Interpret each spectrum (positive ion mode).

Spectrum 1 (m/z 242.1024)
242.103 / 100 = precursor, 152.071 / 17 = C8H10NO2+ (loss of C3H6O3), 112.051 / 8, 224.092 / 8 = C11H14NO4+ (loss of H2O), 180.102 / 7 = C10H14NO2+ (loss of CH2O3), 96.044 / 7 = C5H6NO+ (loss of C6H10O4), 196.097 / 4 = C10H14NO3+ (loss of CH2O2), 108.044 / 3 = C6H6NO+ (loss of C5H10O4), 225.123 / 3, 138.055 / 3 = C7H8NO2+ (loss of C4H8O3), 126.055 / 3 = C6H8NO2+ (loss of C5H8O3), 218.984 / 3, 87.044 / 3 = C4H7O2+ (loss of C7H9NO3), 162.091 / 3 = C10H12NO+ (loss of CH4O4), 70.065 / 2 = C4H8N+ (loss of C7H8O5), 153.102 / 2, 182.082 / 2 = C9H12NO3+ (loss of C2H4O2), 206.081 / 2 = C11H12NO3+ (loss of 2 H2O), 84.081 / 2 = C5H10N+ (loss of C6H6O5), 110.060 / 2 = C6H8NO+ (loss of C5H8O4), 111.044 / 2 = C6H7O2+ (loss of C5H9NO3), 178.087 / 2 = C10H12NO2+ (loss of CH2O2 + H2O)
ID: Composition C11H16NO5+; not identified further. Estimated probability 1.00. Observed at 0.3 min.

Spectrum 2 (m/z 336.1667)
220.120 / 100 = C10H14N5O+ (loss of C5H8O3), 336.167 / 30 = precursor, 221.123 / 11, 132.102 / 8 = C6H14NO2+, 86.097 / 6 = C5H12N+, 202.109 / 3
ID: C15H22N5O4+; most likely C15H21N5O4 as [M+H]+. No structure assigned. Likely class: Purine nucleosides. Estimated probability 0.91. Observed at 0.4 min.

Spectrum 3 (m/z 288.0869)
244.097 / 100 = C14H14NO3+ (loss of CO2), 288.087 / 88 = precursor, 270.076 / 81 = C15H12NO4+ (loss of H2O), 144.102 / 33, 211.108 / 32, 72.081 / 28, 107.073 / 26 = C7H9N+•, 269.113 / 25, 127.039 / 24 = C6H7O3+ (loss of C9H7NO2), 126.092 / 20, 70.065 / 19 = C4H8N+, 196.108 / 19, 241.118 / 19, 123.044 / 17 = C7H7O2+ (loss of C8H7NO3), 269.149 / 15, 271.080 / 14, 140.071 / 14 = C7H10NO2+ (loss of C8H4O3), 171.149 / 13, 245.100 / 13, 142.086 / 13, 126.055 / 12 = C6H8NO2+ (loss of C9H6O3), 225.124 / 12
ID: C15H14NO5+; most likely C15H13NO5 as [M+H]+. No structure assigned. Estimated probability 0.79. Observed at 0.5 min.

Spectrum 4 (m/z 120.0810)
120.081 / 100 = precursor, 103.054 / 19 = C8H7+ (loss of NH3), 93.070 / 9 = C7H9+ (loss of HCN), 91.054 / 2 = C7H7+ (loss of CH3N), 74.060 / 2, 104.058 / 2, 73.084 / 1, 56.050 / 1 = C3H6N+ (loss of C5H4), 97.008 / 1, 58.066 / 1, 59.069 / 1, 84.960 / 1, 102.055 / 1, 96.024 / 1, 95.049 / 1, 79.054 / 1 = C6H7+ (loss of C2H3N), 61.040 / 1, 60.077 / 1, 93.045 / 1, 72.081 / 1, 57.034 / 1, 105.070 / 1
ID: Composition C8H10N+; not identified further. Estimated probability 1.00. Observed at 0.5 min.

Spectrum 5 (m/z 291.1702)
191.118 / 100 = C11H15N2O+ (loss of C5H8O2), 291.170 / 92 = precursor, 58.066 / 44 = C3H8N+, 274.143 / 18, 81.034 / 18 = C5H5O+, 192.122 / 11, 101.060 / 10 = C5H9O2+ (loss of C11H14N2O), 55.055 / 8 = C4H7+, 229.086 / 7, 246.149 / 6 = C15H20NO2+ (loss of CH3NO), 70.065 / 6 = C4H8N+, 84.081 / 6 = C5H10N+, 123.044 / 6 = C7H7O2+ (loss of C9H16N2O), 83.049 / 5 = C5H7O+, 110.060 / 5 = C6H8NO+ (loss of C10H15NO2), 190.098 / 5, 111.044 / 5 = C6H7O2+ (loss of C10H16N2O), 150.091 / 4 = C9H12NO+ (loss of C7H11NO2), 109.065 / 4, 173.108 / 4, 228.123 / 4, 85.028 / 4
ID: C16H23N2O3+; most likely C16H22N2O3 as [M+H]+. No structure assigned. Estimated probability 0.77. Observed at 0.6 min.

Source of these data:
Source: Homo sapiens
Mass spectrometer: Q Exactive
Study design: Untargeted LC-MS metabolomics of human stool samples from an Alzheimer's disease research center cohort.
Run details: material: stool
Project: U19 Stanford ADRC Samples
